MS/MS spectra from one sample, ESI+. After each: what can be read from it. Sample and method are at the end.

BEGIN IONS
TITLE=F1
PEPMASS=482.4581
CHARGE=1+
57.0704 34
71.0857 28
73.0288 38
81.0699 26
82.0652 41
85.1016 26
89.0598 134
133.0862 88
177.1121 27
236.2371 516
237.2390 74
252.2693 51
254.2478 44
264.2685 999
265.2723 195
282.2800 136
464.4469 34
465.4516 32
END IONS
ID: [M+H]+ of Cer 30:1;O2, C30H59NO3 (rule-based lipid annotation). tR 6.0 min.
Assigned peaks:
- 82.0652 C5H8N+
- 236.2371 C16H30N+
- 252.2693 C17H34N+
- 254.2478 C16H32NO+
- 264.2685 C18H34N+
- 282.2800 C18H36NO+

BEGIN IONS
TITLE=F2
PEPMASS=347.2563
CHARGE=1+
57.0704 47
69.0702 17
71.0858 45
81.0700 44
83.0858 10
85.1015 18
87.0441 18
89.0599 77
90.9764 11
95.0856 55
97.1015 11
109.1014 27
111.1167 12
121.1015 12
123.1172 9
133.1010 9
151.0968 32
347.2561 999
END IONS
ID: Ion formula C20H36NaO3+; adduct and structure open. This ion alone may not settle the call. Estimated probability 0.91. tR 5.2 min.
Assigned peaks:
- 57.0704 C4H9+
- 69.0702 C5H9+
- 71.0858 C5H11+
- 81.0700 C6H9+
- 83.0858 C6H11+
- 85.1015 C6H13+
- 87.0441 C4H7O2+
- 95.0856 C7H11+
- 97.1015 C7H13+
- 109.1014 C8H13+
- 111.1167 C8H15+
- 121.1015 C9H13+
- 123.1172 C9H15+
- 133.1010 C10H13+
- 347.2561 precursor

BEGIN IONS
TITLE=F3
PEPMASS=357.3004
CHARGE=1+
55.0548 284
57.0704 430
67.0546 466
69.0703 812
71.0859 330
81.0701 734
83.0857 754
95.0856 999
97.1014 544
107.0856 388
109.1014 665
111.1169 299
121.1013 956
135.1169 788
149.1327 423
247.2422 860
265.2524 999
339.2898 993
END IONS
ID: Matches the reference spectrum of MG 18:1: C21H40O4, ion [M+H]+. Double-bond position and branching are not determined. tR 5.1 min.
Assigned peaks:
- 55.0548 C4H7+
- 57.0704 C4H9+
- 67.0546 C5H7+
- 69.0703 C5H9+
- 71.0859 C5H11+
- 81.0701 C6H9+
- 83.0857 C6H11+
- 95.0856 C7H11+
- 97.1014 C7H13+
- 107.0856 C8H11+
- 109.1014 C8H13+
- 111.1169 C8H15+
- 121.1013 C9H13+
- 135.1169 C10H15+
- 149.1327 C11H17+
- 247.2422 C18H31+ loss of C3H10O4
- 265.2524 C18H33O+ loss of C3H8O3
- 339.2898 C21H39O3+ loss of H2O

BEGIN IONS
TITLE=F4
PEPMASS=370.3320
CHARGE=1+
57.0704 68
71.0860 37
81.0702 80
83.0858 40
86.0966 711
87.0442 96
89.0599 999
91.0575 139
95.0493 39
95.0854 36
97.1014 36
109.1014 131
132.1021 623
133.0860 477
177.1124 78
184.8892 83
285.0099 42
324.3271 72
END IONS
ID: C22H43NO3, [M+H]+: Leu-C16:0 or an isomer (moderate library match). CCCCCCCCCCCCCCCC(=O)NC(CC(C)C)C(=O)O Branching and double-bond position are not determined by this spectrum. tR 5.2 min.
Assigned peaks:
- 57.0704 C4H9+
- 71.0860 C5H11+
- 81.0702 C6H9+
- 83.0858 C6H11+
- 86.0966 C5H12N+
- 95.0854 C7H11+
- 97.1014 C7H13+
- 109.1014 C8H13+
- 132.1021 C6H14NO2+
- 324.3271 C21H42NO+ loss of CH2O2

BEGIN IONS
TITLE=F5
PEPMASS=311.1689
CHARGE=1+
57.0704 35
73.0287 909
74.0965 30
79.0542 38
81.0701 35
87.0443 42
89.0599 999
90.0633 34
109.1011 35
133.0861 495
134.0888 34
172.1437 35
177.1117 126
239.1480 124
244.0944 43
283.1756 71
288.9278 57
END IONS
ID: Ion C13H27O8+, likely [M+H]+ of C13H26O8; structure open. Estimated probability 0.98. tR 8.4 min.
Possible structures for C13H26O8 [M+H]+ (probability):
- 50% O=COCCOCCOCCOCCOCCOCCO
- 3% O=C(O)CCOCCOCCOCCOCCOCCO
- 47% none of these
Assigned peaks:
- 73.0287 C3H5O2+
- 87.0443 C4H7O2+
- 89.0599 C4H9O2+
- 133.0861 C6H13O3+ loss of C7H14O5
- 177.1117 C8H17O4+ loss of C5H10O4
- 239.1480 C10H23O6+ loss of C3H4O2
- 283.1756 C12H27O7+ loss of CO

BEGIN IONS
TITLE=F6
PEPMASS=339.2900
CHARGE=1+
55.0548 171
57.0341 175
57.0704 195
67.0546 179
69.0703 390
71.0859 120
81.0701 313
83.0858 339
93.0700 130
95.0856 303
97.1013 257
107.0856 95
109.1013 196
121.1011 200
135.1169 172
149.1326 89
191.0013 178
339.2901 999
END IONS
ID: Ion formula C21H39O3+; adduct and structure open. Likely class: Glycerolipids. Estimated probability 1.00. tR 5.0 min.
Assigned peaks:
- 55.0548 C4H7+
- 57.0341 C3H5O+
- 57.0704 C4H9+
- 67.0546 C5H7+
- 69.0703 C5H9+
- 71.0859 C5H11+
- 81.0701 C6H9+
- 83.0858 C6H11+
- 93.0700 C7H9+
- 95.0856 C7H11+
- 97.1013 C7H13+
- 107.0856 C8H11+
- 109.1013 C8H13+
- 121.1011 C9H13+
- 135.1169 C10H15+
- 149.1326 C11H17+ loss of C10H22O3
- 339.2901 precursor

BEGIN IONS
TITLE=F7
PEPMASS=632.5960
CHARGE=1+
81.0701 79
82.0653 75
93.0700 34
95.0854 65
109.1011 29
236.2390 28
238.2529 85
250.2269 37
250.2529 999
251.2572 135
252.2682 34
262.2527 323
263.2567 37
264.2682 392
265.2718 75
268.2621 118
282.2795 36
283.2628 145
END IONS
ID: Lipid: Cer 41:3;O2 (C41H77NO3, [M+H]+). tR 6.4 min.
Assigned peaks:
- 81.0701 C6H9+
- 82.0653 C5H8N+
- 95.0854 C7H11+
- 238.2529 C16H32N+
- 250.2529 C17H32N+
- 262.2527 C18H32N+
- 264.2682 C18H34N+
- 268.2621 C17H34NO+
- 283.2628 C18H35O2+

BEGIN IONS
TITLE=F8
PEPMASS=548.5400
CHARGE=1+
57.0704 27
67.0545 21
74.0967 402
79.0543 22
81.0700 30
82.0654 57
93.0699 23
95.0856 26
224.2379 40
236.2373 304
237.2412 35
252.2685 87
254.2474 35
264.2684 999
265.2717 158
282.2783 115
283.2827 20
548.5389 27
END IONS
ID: [M+H-H2O]+ of Cer 36:1;O2, C36H71NO3 (rule-based lipid annotation). tR 5.6 min.
Assigned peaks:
- 74.0967 C4H12N+
- 82.0654 C5H8N+
- 224.2379 C15H30N+
- 236.2373 C16H30N+
- 252.2685 C17H34N+
- 264.2684 C18H34N+
- 282.2783 C18H36NO+
- 548.5389 precursor

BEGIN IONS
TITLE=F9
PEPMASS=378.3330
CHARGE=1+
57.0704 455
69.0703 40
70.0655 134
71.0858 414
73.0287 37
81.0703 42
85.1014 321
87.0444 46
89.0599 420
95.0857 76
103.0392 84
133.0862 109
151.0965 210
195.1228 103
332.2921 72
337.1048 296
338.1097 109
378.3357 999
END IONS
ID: Ion formula C22H45NNaO2+; adduct and structure open. This ion alone may not settle the call. Estimated probability 0.90. tR 5.0 min.
Assigned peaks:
- 57.0704 C4H9+
- 69.0703 C5H9+
- 70.0655 C4H8N+
- 71.0858 C5H11+
- 73.0287 C3H5O2+
- 81.0703 C6H9+
- 85.1014 C6H13+
- 87.0444 C4H7O2+
- 95.0857 C7H11+
- 332.2921 C20H39NNaO+ loss of C2H6O
- 378.3357 precursor

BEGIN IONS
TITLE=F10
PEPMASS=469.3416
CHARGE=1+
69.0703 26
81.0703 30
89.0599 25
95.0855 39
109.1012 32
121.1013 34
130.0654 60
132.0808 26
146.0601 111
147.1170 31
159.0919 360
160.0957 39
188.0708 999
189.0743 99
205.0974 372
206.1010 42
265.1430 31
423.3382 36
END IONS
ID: Ion C29H45N2O3+, likely [M+H]+ of C29H44N2O3; structure open. Estimated probability 0.98. tR 5.1 min.
Assigned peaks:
- 130.0654 C9H8N+
- 146.0601 C9H8NO+
- 159.0919 C10H11N2+
- 188.0708 C11H10NO2+
- 205.0974 C11H13N2O2+

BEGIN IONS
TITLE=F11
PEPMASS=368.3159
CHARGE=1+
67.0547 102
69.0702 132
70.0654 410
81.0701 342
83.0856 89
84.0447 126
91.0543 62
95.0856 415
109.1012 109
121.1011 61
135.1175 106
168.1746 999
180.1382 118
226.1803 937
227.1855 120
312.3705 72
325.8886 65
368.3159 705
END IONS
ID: Ion formula C22H42NO3+; adduct and structure open. Estimated probability 0.92. tR 5.9 min.
Assigned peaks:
- 67.0547 C5H7+
- 69.0702 C5H9+
- 70.0654 C4H8N+
- 81.0701 C6H9+
- 83.0856 C6H11+
- 84.0447 C4H6NO+
- 91.0543 C7H7+
- 95.0856 C7H11+
- 109.1012 C8H13+
- 121.1011 C9H13+
- 135.1175 C10H15+
- 168.1746 C11H22N+
- 180.1382 C11H18NO+ loss of C11H24O2
- 226.1803 C13H24NO2+ loss of C9H18O
- 368.3159 precursor

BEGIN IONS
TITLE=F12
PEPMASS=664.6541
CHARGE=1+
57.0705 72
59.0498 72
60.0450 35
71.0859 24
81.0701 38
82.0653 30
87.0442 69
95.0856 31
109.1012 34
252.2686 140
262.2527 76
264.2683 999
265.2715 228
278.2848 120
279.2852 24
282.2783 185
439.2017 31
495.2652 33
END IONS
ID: Ion C43H86NO3+, likely [M+H]+ of C43H85NO3; structure open. Estimated probability 0.96. tR 6.2 min.
Assigned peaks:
- 57.0705 C4H9+
- 59.0498 C3H7O+
- 87.0442 C4H7O2+
- 252.2686 C17H34N+
- 262.2527 C18H32N+
- 264.2683 C18H34N+
- 278.2848 C19H36N+
- 282.2783 C18H36NO+

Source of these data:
Source: Homo sapiens
Acquired on: Q Exactive
Method: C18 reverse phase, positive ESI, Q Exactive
Time: day 8
Extract: ethanol-water (9:1)
Material: feces
Tags: SEED, untargeted metabolomics, fecal
